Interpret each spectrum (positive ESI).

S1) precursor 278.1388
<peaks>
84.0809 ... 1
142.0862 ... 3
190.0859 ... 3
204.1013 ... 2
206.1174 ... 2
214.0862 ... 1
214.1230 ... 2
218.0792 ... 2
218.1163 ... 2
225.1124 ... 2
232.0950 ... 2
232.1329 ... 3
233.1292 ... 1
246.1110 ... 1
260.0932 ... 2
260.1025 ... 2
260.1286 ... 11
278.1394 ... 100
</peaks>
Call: The ion is C15H20NO4+. Retention 3.4 min.
Fragment ions: 278.1394: precursor | 260.1286: C15H18NO3+ (loss of H2O) | 232.1329: C14H18NO2+ (loss of CH2O2) | 225.1124: C12H17O4+ (loss of C3H3N) | 214.1230: C14H16NO+ (loss of CH2O2 + H2O) | 214.0862: C13H12NO2+ (loss of C2H8O2) | 206.1174: C12H16NO2+ (loss of C3H4O2) | 204.1013: C12H14NO2+ (loss of C3H6O2) | 190.0859: C11H12NO2+ (loss of C4H8O2) | 142.0862: C7H12NO2+ | 84.0809: C5H10N+

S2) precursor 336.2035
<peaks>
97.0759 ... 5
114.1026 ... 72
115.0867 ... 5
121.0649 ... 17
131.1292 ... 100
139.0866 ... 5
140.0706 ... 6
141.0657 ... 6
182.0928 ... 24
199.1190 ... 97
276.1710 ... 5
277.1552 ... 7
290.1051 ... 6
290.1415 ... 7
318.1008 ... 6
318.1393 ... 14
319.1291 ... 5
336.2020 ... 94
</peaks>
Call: Likely formula C16H25N5O3 ([M+H]+, ion C16H26N5O3+). Retention 3.2 min.
Structure candidates for C16H25N5O3 [M+H]+, most likely first: N=C(N)NCCCCNC(=O)CC(=O)NCCc1ccc(O)cc1 (in silico) (0.18) | not listed (0.82)
Fragment ions: 336.2020: precursor | 277.1552: C15H21N2O3+ (loss of CH5N3) | 276.1710: C15H22N3O2+ (loss of CH4N2O) | 199.1190: C8H15N4O2+ | 182.0928: C8H12N3O2+ | 141.0657: C6H9N2O2+ | 140.0706: C7H10NO2+ | 139.0866: C7H11N2O+ | 131.1292: C5H15N4+ | 121.0649: C8H9O+ | 115.0867: C5H11N2O+ | 114.1026: C5H12N3+ | 97.0759: C5H9N2+

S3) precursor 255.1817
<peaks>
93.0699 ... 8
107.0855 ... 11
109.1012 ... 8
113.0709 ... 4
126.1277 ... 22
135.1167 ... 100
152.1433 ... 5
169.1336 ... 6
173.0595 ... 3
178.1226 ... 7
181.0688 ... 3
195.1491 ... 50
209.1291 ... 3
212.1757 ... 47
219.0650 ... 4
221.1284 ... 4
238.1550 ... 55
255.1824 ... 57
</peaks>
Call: Likely formula C12H22N4O2 ([M+H]+, ion C12H23N4O2+). Retention 3.1 min.
Structure candidates for C12H22N4O2 [M+H]+, most likely first: CC1(C)C2CCC1(C)C(NC(N)=O)C2NC(N)=O (0.28) | CC1NC(=O)NC1CCCCC1NC(=O)NC1C (in silico) (0.04) | not listed (0.68)
Fragment ions: 255.1824: precursor | 238.1550: C12H20N3O2+ (loss of NH3) | 212.1757: C11H22N3O+ (loss of HNCO) | 195.1491: C11H19N2O+ (loss of CH4N2O) | 178.1226: C11H16NO+ (loss of CH7N3O) | 169.1336: C9H17N2O+ (loss of C3H6N2O) | 152.1433: C10H18N+ | 135.1167: C10H15+ | 126.1277: C8H16N+ | 113.0709: C5H9N2O+ | 109.1012: C8H13+ | 107.0855: C8H11+ | 93.0699: C7H9+

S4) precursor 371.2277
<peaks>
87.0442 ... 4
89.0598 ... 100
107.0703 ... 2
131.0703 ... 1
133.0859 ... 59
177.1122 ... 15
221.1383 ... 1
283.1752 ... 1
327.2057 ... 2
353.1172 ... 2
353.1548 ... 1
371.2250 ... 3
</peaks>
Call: C16H34O9, seen as [M+H]+; assigned to Octaethylene glycol, OCCOCCOCCOCCOCCOCCOCCOCCO. Class: Organooxygen compounds. Retention 3.6 min.
Structure candidates for C16H34O9 [M+H]+, most likely first: Octaethylene glycol, OCCOCCOCCOCCOCCOCCOCCOCCO (0.92) | not listed (0.08)
Fragment ions: 371.2250: precursor | 177.1122: C8H17O4+ | 133.0859: C6H13O3+ | 89.0598: C4H9O2+ | 87.0442: C4H7O2+

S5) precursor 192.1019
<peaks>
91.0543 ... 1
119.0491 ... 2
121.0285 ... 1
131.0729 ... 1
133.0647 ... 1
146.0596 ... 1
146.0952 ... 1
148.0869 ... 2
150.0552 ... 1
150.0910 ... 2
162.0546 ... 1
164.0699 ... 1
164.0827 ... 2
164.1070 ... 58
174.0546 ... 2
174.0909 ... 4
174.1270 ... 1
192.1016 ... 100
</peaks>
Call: The ion is C11H14NO2+. Retention 3.8 min.
Fragment ions: 192.1016: precursor | 174.0909: C11H12NO+ (loss of H2O) | 164.1070: C10H14NO+ (loss of CO)

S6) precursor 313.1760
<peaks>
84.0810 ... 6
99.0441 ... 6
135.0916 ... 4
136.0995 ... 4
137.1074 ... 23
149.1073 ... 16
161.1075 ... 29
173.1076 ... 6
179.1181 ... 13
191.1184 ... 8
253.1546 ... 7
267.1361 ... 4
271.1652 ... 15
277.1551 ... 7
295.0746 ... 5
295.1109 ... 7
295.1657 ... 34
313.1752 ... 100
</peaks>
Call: Likely formula C15H24N2O5 ([M+H]+, ion C15H25N2O5+). Class: Benzene and substituted derivatives. Retention 3.3 min.
Structure candidates for C15H24N2O5 [M+H]+, most likely first: CC(=O)Nc1cc(C)c(C)cc1NCC(O)C(O)C(O)CO (in silico) (0.21) | not listed (0.79)
Fragment ions: 313.1752: precursor | 295.1657: C15H23N2O4+ (loss of H2O) | 277.1551: C15H21N2O3+ (loss of 2 H2O) | 271.1652: C13H23N2O4+ (loss of C2H2O) | 253.1546: C13H21N2O3+ (loss of C2H4O2) | 191.1184: C11H15N2O+ | 179.1181: C10H15N2O+ | 161.1075: C10H13N2+ | 149.1073: C9H13N2+ | 137.1074: C8H13N2+ | 136.0995: C8H12N2+• | 135.0916: C8H11N2+ | 99.0441: C5H7O2+ | 84.0810: C5H10N+

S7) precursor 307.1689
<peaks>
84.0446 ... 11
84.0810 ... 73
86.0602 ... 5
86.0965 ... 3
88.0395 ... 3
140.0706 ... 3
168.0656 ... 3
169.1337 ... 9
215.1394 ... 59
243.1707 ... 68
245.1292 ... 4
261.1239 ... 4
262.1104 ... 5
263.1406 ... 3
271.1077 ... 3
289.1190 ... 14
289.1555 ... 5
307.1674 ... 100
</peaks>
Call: The ion is best explained as C13H27N2O4S+. Retention 2.8 min.
Fragment ions: 307.1674: precursor | 262.1104: C11H20NO4S+ (loss of C2H7N) | 243.1707: C12H23N2O3+ (loss of CH4OS) | 215.1394: C10H19N2O3+ (loss of C3H8OS) | 169.1337: C9H17N2O+ | 140.0706: C7H10NO2+ | 86.0965: C5H12N+ | 86.0602: C4H8NO+ | 84.0810: C5H10N+ | 84.0446: C4H6NO+

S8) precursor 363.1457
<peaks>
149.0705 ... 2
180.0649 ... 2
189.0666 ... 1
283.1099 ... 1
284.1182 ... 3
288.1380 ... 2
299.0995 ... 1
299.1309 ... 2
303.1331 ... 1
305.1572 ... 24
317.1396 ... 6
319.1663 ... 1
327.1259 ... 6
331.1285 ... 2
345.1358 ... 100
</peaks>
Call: Unknown. Retention 3.4 min.

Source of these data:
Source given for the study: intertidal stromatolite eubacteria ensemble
Acquired on: Q Exactive
This injection: material: pool water (dissolved organic matter); method: C18 reverse phase, positive ESI, Q Exactive; setting: stromatolite barrage pool; site: S3; extract: methanol (100%)
Study: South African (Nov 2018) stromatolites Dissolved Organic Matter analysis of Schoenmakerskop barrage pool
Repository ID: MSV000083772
